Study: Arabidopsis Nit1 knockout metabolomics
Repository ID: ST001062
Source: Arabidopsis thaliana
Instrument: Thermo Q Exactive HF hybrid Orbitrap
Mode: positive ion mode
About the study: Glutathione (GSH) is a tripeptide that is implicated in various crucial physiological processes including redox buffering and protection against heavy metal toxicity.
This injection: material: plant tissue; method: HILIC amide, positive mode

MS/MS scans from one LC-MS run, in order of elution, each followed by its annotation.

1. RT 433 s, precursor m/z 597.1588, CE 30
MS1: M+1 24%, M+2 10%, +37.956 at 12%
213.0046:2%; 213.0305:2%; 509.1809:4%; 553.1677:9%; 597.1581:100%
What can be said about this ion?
Ion C25H34KO14+, likely [M+K]+ of C25H34O14; structure open. This ion alone may not settle the call. (p = 0.92).
Peak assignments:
  213.0305 C11H10KO2+
  553.1677 C24H34KO12+ loss of CO2
  597.1581 precursor

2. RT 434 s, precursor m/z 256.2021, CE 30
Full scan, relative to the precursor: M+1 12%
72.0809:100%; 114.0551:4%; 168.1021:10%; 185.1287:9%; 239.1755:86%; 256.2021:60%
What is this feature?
Ion C13H26N3O2+, likely [M+H]+ of C13H25N3O2; structure open. (p = 0.76).
Peak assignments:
  72.0809 C4H10N+
  114.0551 C5H8NO2+
  168.1021 C9H14NO2+ loss of C4H12N2
  185.1287 C9H17N2O2+ loss of C4H9N
  239.1755 C13H23N2O2+ loss of NH3
  256.2021 precursor

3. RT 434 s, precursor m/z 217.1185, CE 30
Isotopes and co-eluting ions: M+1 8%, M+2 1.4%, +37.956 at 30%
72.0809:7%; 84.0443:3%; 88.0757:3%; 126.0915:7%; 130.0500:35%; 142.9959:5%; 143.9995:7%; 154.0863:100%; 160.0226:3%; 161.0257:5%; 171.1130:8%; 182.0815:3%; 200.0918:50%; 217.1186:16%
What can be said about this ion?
Ion C9H17N2O4+, likely [M+H]+ of C9H16N2O4; structure open. Likely class: Carboxylic acids and derivatives. (p = 0.98).
Peak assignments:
  72.0809 C4H10N+
  126.0915 C7H12NO+ loss of C2H5NO3
  130.0500 C5H8NO3+ loss of C4H9NO
  154.0863 C8H12NO2+ loss of CH5NO2
  171.1130 C8H15N2O2+ loss of CH2O2
  200.0918 C9H14NO4+ loss of NH3
  217.1186 precursor
Ranked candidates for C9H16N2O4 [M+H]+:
  CC(=O)C(C)NC(CCC(N)=O)C(=O)O (in silico) 0.15
  5-amino-2-morpholin-4-yl-5-oxopentanoic acid, NC(=O)CCC(C(=O)O)N1CCOCC1 0.13
  other 0.72
